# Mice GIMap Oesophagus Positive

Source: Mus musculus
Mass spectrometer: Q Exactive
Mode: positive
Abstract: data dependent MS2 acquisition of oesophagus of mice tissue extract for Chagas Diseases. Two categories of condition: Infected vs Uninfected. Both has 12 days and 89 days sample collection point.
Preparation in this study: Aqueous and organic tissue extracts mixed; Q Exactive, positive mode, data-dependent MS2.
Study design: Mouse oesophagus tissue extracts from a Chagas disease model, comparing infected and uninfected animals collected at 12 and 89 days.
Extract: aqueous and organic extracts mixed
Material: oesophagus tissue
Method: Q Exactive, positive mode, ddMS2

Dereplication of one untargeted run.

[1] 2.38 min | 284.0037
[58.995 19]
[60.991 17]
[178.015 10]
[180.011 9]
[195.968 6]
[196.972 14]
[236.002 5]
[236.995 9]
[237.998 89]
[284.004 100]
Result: Not annotated.

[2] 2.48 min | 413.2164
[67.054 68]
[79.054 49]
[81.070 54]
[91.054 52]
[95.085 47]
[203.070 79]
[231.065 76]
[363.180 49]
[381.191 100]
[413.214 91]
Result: No annotation.

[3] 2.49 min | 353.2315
[55.055 78] C4H7+
[83.049 56] C5H7O+
[91.054 36] C7H7+
[93.070 30] C7H9+
[101.060 100] C5H9O2+
[111.044 93] C6H7O2+
[129.055 40] C6H9O3+
[181.086 31] C10H13O3+
[189.164 27] C14H21+
[317.211 49] C20H29O3+ (2 H2O lost)
Result: Composition C20H33O5+; not identified further. Estimated probability 1.00.

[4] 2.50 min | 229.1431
[55.055 8] C4H7+
[57.034 18] C3H5O+
[67.054 100] C5H7+
[81.070 15] C6H9+
[91.054 8] C7H7+
[109.101 92] C8H13+
[119.085 8] C9H11+
[155.106 22] C9H15O2+ (C3H6O2 lost)
[173.117 17] C9H17O3+ (C3H4O lost)
[229.143 60] C12H21O4+ precursor
Result: Composition C12H21O4+; not identified further. Estimated probability 1.00.

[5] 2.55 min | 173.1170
[57.034 53] C3H5O+
[67.054 100] C5H7+
[71.049 60] C4H7O+
[71.086 82] C5H11+
[95.085 50] C7H11+ (C2H6O3 lost)
[99.080 35] C6H11O+ (C3H6O2 lost)
[109.101 81] C8H13+ (CH2O2 + H2O lost)
[117.091 27] C6H13O2+ (C3H4O lost)
[131.085 34]
[173.117 48] C9H17O3+ precursor
Result: The ion is best explained as C9H17O3+. Possibly an in-source product of 4.

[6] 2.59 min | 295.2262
[55.055 40] C4H7+
[67.054 58] C5H7+
[71.086 34] C5H11+
[79.054 36] C6H7+
[81.070 53] C6H9+
[91.054 28] C7H7+
[93.070 38] C7H9+
[95.085 33] C7H11+
[277.216 100] C18H29O2+ (H2O lost)
[295.225 50] C18H31O3+ precursor
Result: Composition C18H31O3+; not identified further. Estimated probability 1.00.

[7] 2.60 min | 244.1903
[55.055 12] C4H7+
[69.070 10] C5H9+
[81.070 15] C6H9+
[83.085 14] C6H11+
[95.086 14] C7H11+
[163.148 11] C12H19+ (CH7NO3 lost)
[180.175 20] C12H22N+ (CH2O2 + H2O lost)
[198.185 33] C12H24NO+ (CH2O2 lost)
[208.170 12] C13H22NO+ (2 H2O lost)
[226.180 100] C13H24NO2+ (H2O lost)
Result: Likely formula C13H25NO3 ([M+H]+, ion C13H26NO3+). Class: Fatty Acyls. Estimated probability 0.98.
Structure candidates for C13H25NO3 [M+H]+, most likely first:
13-amino-13-oxotridecanoic acid, NC(=O)CCCCCCCCCCCC(=O)O (in silico): 21%
none of these: 79%

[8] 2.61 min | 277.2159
[55.055 14] C4H7+
[67.054 28] C5H7+
[79.054 31] C6H7+
[81.070 27] C6H9+
[91.054 17] C7H7+
[93.070 42] C7H9+
[95.085 19] C7H11+
[107.085 21] C8H11+
[135.117 15] C10H15+
[277.216 100] C18H29O2+ precursor
Result: Composition C18H29O2+; not identified further. Estimated probability 1.00.

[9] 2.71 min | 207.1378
[67.054 26] C5H7+
[79.054 46] C6H7+
[81.070 23] C6H9+
[91.054 50] C7H7+
[93.070 100] C7H9+
[105.070 27] C8H9+
[119.085 14] C9H11+ (C4H8O2 lost)
[147.117 49] C11H15+ (C2H4O2 lost)
[171.117 22] C13H15+ (2 H2O lost)
[207.138 38] C13H19O2+ precursor
Result: Composition C13H19O2+; not identified further. Estimated probability 1.00.

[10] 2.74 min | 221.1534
[67.054 46] C5H7+
[79.054 54] C6H7+
[81.070 58] C6H9+
[91.054 58] C7H7+
[93.070 92] C7H9+
[95.049 74] C6H7O+
[105.070 48] C8H9+
[107.086 48] C8H11+
[119.086 43] C9H11+
[221.153 100] C14H21O2+ precursor
Result: Composition C14H21O2+; not identified further. Estimated probability 1.00.

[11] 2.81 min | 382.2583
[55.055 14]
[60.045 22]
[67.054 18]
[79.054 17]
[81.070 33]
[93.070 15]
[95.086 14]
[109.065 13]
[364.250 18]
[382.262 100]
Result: No annotation.

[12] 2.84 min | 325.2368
[55.018 90] C3H3O+
[55.055 66] C4H7+
[67.054 73] C5H7+
[81.070 90] C6H9+
[93.070 51] C7H9+
[95.086 76] C7H11+
[125.096 56] C8H13O+
[155.107 69] C9H15O2+
[251.201 46] C16H27O2+ (C3H6O2 lost)
[325.238 100] C19H33O4+ precursor
Result: Composition C19H33O4+; not identified further. Estimated probability 1.00.

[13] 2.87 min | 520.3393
[60.081 9] C3H10N+
[71.073 4]
[86.096 39] C5H12N+
[98.984 3]
[104.107 21] C5H14NO+
[125.000 25] C2H6O4P+
[184.073 100] C5H15NO4P+
[520.340 8] C26H51NO7P+ precursor
Result: LPC 18:2, C26H50NO7P, [M+H]+; lysophosphatidylcholine by its class-specific fragments.

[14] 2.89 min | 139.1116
[55.055 29] C4H7+ (C5H8O lost)
[57.034 11] C3H5O+ (C6H10 lost)
[67.054 15] C5H7+ (C4H8O lost)
[69.070 14] C5H9+ (C4H6O lost)
[79.054 32] C6H7+ (C3H8O lost)
[83.049 100] C5H7O+ (C4H8 lost)
[93.070 30] C7H9+ (C2H6O lost)
[95.085 17] C7H11+ (C2H4O lost)
[97.065 25] C6H9O+ (C3H6 lost)
[139.112 54] C9H15O+ precursor
Result: Composition C9H15O+; not identified further. Estimated probability 1.00.

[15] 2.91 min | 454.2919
[57.070 18] C4H9+
[62.060 24] C2H8NO+
[71.086 11] C5H11+
[81.070 6] C6H9+
[85.101 5] C6H13+
[95.086 8] C7H11+
[155.010 5] C3H8O5P+
[282.279 11] C18H36NO+
[313.273 100] C19H37O3+
[393.240 7] C19H38O6P+ (C2H7NO lost)
Result: [M+H]+ of LPE 16:0, C21H44NO7P (rule-based lipid annotation). Branching and the place of the chain on the backbone are not determined.

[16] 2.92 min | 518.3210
[57.070 5] C4H9+
[60.081 5] C3H10N+
[71.073 3]
[71.086 2] C5H11+
[86.096 21] C5H12N+
[104.107 100] C5H14NO+
[146.982 11] C2H5NaO4P+
[313.273 7] C19H37O3+
[459.248 38] C21H41NaO7P+ (C3H9N lost)
[518.321 26] C24H50NNaO7P+ precursor
Result: [M+Na]+ of LPC 16:0, C24H50NO7P; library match, given at the level the spectrum supports. (lysophosphatidylcholine)

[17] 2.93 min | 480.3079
[55.055 13] C4H7+
[62.060 21] C2H8NO+
[67.054 10] C5H7+
[69.070 18] C5H9+
[81.070 12] C6H9+
[83.085 12] C6H11+
[93.070 7] C7H9+
[95.085 12] C7H11+
[308.295 9] C20H38NO+
[339.289 100] C21H39O3+
Result: Level 3: LPE 18:1 | C23H46NO7P | [M+H]+. Double-bond position and branching are not determined.

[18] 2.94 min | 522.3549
[60.081 13] C3H10N+
[71.073 5]
[86.096 46] C5H12N+
[98.984 3]
[104.107 73] C5H14NO+
[125.000 27] C2H6O4P+
[184.073 100] C5H15NO4P+
[504.344 5] C26H51NO6P+ (H2O lost)
[522.355 22] C26H53NO7P+ precursor
Result: Lipid: LPC 18:1 (C26H52NO7P, [M+H]+).

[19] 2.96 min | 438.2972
[55.055 13]
[67.054 7]
[69.070 9]
[83.085 7] C6H11+
[84.081 28] C5H10N+
[155.010 8] C3H8O5P+
[266.284 100] C18H36N+
[284.295 53] C18H38NO+
[420.287 38] C21H43NO5P+ (H2O lost)
[438.298 69] C21H45NO6P+ precursor
Result: Level 3: C21H44NO6P | [M+H]+ | LPE O-16:1 or isomer. Class: ether lysophosphatidylethanolamine.

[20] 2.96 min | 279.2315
[67.054 94] C5H7+
[69.070 9] C5H9+
[79.054 12] C6H7+
[81.070 100] C6H9+
[93.070 12] C7H9+
[95.085 83] C7H11+
[109.101 26] C8H13+
[123.117 14] C9H15+
[137.132 11] C10H17+
[279.232 36] C18H31O2+ precursor
Result: Composition C18H31O2+; not identified further. Class: Fatty Acyls. Estimated probability 1.00.
